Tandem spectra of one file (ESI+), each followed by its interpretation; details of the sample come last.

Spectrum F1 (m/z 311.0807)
pico 311.0805 intens. 100 precursor
pico 156.0768 intens. 85 C6H10N3O2+
pico 156.0113 intens. 63 C6H6NO2S+
pico 108.0447 intens. 33 C6H6NO+
pico 92.0499 intens. 17 C6H6N+
pico 245.1032 intens. 16 C12H13N4O2+
pico 218.0229 intens. 13 C6H8N3O4S+
pico 236.0334 intens. 6
pico 155.0689 intens. 5
pico 154.0611 intens. 3 C6H8N3O2+
pico 157.0806 intens. 3
pico 173.0578 intens. 3
pico 230.0794 intens. 3
pico 110.0603 intens. 2 C6H8NO+
pico 68.0502 intens. 2
pico 127.0502 intens. 2 C5H7N2O2+
pico 157.0147 intens. 2
-> Sulfadimethoxine, C12H14N4O4S, [M+H]+, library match (level 2). SMILES COc1cc(NS(=O)(=O)c2ccc(N)cc2)nc(OC)n1 Could also be Sulfadoxine (COc1ncnc(NS(=O)(=O)c2ccc(N)cc2)c1OC). RT = 3.6 min

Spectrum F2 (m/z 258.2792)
pico 258.2787 intens. 100 precursor
pico 58.0659 intens. 44 C3H8N+
pico 62.0608 intens. 7 C2H8NO+
pico 189.7981 intens. 6
pico 203.1040 intens. 6
pico 126.0657 intens. 6
pico 75.0393 intens. 5
pico 123.0956 intens. 4
-> Composition C16H36NO+; not identified further. RT = 6.0 min

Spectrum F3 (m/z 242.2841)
pico 242.2838 intens. 100 precursor
pico 71.0861 intens. 21 C5H11+
pico 57.0706 intens. 18 C4H9+
pico 130.1594 intens. 7 C8H20N+
pico 234.2235 intens. 3
pico 67.0264 intens. 3
pico 88.9964 intens. 3
-> Composition C16H36N+; not identified further. RT = 5.3 min

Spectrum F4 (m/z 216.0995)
pico 157.0260 intens. 100 C8H6NaO2+
pico 216.0992 intens. 18 precursor
pico 158.0291 intens. 5
pico 80.9484 intens. 3
-> Composition C11H15NNaO2+; not identified further. RT = 0.3 min

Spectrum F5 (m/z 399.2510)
pico 199.0726 intens. 100 C6H16O5P+
pico 57.0707 intens. 82 C4H9+ (piece *CCCC)
pico 101.0964 intens. 41 C6H13O+ (piece *CCOCCCC)
pico 83.0859 intens. 36 C6H11+
pico 299.1618 intens. 32 C12H28O6P+ (piece *OP(=O)(OCCOCCCC)OCCOCCCC)
pico 55.0550 intens. 24 C4H7+
pico 98.9846 intens. 17 H4O4P+
pico 143.0098 intens. 12 C2H8O5P+
pico 114.0129 intens. 8
pico 103.9654 intens. 8
pico 68.0511 intens. 6
-> Tri(butoxyethyl)phosphate, CCCCOCCOP(=O)(OCCOCCCC)OCCOCCCC; C18H39O7P, [M+H]+. No standard was run. RT = 6.5 min.
Structure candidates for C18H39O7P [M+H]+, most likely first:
- Tri(butoxyethyl)phosphate, CCCCOCCOP(=O)(OCCOCCCC)OCCOCCCC, p=97%
- none of these, p=3%

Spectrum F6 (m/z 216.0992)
pico 157.0259 intens. 100 C8H6NaO2+
pico 202.0330 intens. 17
pico 216.0999 intens. 15 precursor
pico 193.0290 intens. 15
pico 151.9378 intens. 14
pico 170.0524 intens. 11
pico 158.0294 intens. 8
pico 56.9549 intens. 5
pico 65.9499 intens. 5
-> Composition C11H15NNaO2+; not identified further. This ion alone may not settle the call. RT = 3.6 min

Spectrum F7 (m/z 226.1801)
pico 226.1800 intens. 100 precursor
pico 180.1745 intens. 72 C12H22N+
pico 163.1480 intens. 37 C12H19+
pico 81.0705 intens. 33 C6H9+
pico 83.0860 intens. 28 C6H11+
pico 95.0860 intens. 24 C7H11+
pico 97.1017 intens. 20 C7H13+
pico 107.0859 intens. 20 C8H11+
pico 90.9772 intens. 16
pico 93.0702 intens. 15 C7H9+
pico 121.1016 intens. 14 C9H13+
pico 69.0707 intens. 12 C5H9+
pico 208.1692 intens. 11
pico 97.0651 intens. 9 C6H9O+
pico 55.0550 intens. 9 C4H7+
pico 181.1587 intens. 9 C12H21O+
pico 114.0916 intens. 9 C6H12NO+
pico 124.1122 intens. 9 C8H14N+
-> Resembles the [M+H-H2O]+ spectrum of FA 13:1;O2 (m/z 227.1642); the precursor differs by +HN -O. That gives C13H24NO2+. Reads as O replaced by NH (such as acid to amide). The scaffold is a hypothesis. RT = 4.3 min

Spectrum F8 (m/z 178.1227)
pico 178.1226 intens. 100 precursor
pico 119.0493 intens. 57 C8H7O+
pico 58.0659 intens. 20 C3H8N+
pico 91.0548 intens. 14 C7H7+
pico 172.9515 intens. 3
pico 120.0528 intens. 3
pico 155.9747 intens. 2
-> Composition C11H16NO+; not identified further. Class: Benzene and substituted derivatives. RT = 0.3 min.
Structure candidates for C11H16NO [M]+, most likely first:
- (3-formylphenyl)methyl-trimethylazanium, C[N+](C)(C)Cc1cccc(C=O)c1, p=34%
- (2-formylphenyl)methyl-trimethylazanium, C[N+](C)(C)Cc1ccccc1C=O, p=27%
- trimethyl(phenacyl)azanium, C[N+](C)(C)CC(=O)c1ccccc1, p=16%
- (4-formylphenyl)methyl-trimethylazanium, C[N+](C)(C)Cc1ccc(C=O)cc1, p=4%
- none of these, p=19%

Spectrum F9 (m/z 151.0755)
pico 107.0860 intens. 100 C8H11+
pico 105.0703 intens. 17 C8H9+
pico 128.0194 intens. 14
pico 151.0753 intens. 14 precursor
pico 68.9434 intens. 11
pico 109.0652 intens. 7 C7H9O+
pico 91.0548 intens. 6 C7H7+
pico 108.0892 intens. 6
pico 133.0646 intens. 6 C9H9O+
pico 100.0246 intens. 6
pico 79.0548 intens. 4 C6H7+
pico 141.9588 intens. 4
pico 110.0601 intens. 4
pico 123.0802 intens. 3
pico 146.0302 intens. 3
pico 105.0035 intens. 3
pico 95.0859 intens. 3
-> Ion C9H11O2+, likely [M+H]+ of C9H10O2; structure open. RT = 4.2 min.
Structure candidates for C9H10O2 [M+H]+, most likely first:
- 3,4-Dimethylbenzoic acid, Cc1ccc(C(=O)O)cc1C, p=22%
- Hydrocinnamic acid, O=C(O)CCc1ccccc1, p=9%
- 3,5-dimethylbenzoic acid, Cc1cc(C)cc(C(=O)O)c1, p=8%
- 2,3-dimethylbenzoic acid, Cc1cccc(C(=O)O)c1C, p=7%
- 2,4-dimethylbenzoic acid, Cc1ccc(C(=O)O)c(C)c1, p=5%
- none of these, p=49%

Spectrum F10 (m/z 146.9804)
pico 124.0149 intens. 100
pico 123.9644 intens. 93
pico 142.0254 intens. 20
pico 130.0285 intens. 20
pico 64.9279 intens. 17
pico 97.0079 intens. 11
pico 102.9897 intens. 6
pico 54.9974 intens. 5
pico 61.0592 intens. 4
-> Not annotated. RT = 6.0 min

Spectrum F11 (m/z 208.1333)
pico 149.0597 intens. 100 C9H9O2+
pico 208.1332 intens. 77 precursor
pico 107.0495 intens. 12 C7H7O+
pico 58.0659 intens. 10 C3H8N+
pico 184.9693 intens. 10
pico 60.0816 intens. 8 C3H10N+
pico 84.9600 intens. 7
pico 203.9390 intens. 6
pico 150.0630 intens. 5
pico 151.8118 intens. 4
pico 74.9251 intens. 4
-> Composition C12H18NO2+; not identified further. RT = 0.3 min

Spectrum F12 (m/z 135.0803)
pico 107.0859 intens. 100 C8H11+
pico 91.0546 intens. 16 C7H7+
pico 135.0804 intens. 9 precursor
pico 105.0702 intens. 8 C8H9+
pico 126.9551 intens. 6
pico 108.0891 intens. 6
pico 109.0649 intens. 5 C7H9O+
pico 53.9399 intens. 5
pico 79.0547 intens. 4 C6H7+
pico 107.0498 intens. 4 C7H7O+
pico 76.9285 intens. 3
pico 96.0117 intens. 3
pico 90.0848 intens. 3
pico 68.0730 intens. 3
-> Composition C9H11O+; not identified further. RT = 5.6 min

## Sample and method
Mass spectrometer: Q Exactive
Run type: blank
Method: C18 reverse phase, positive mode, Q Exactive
Data set: ONR Primary - Stool and Plasma
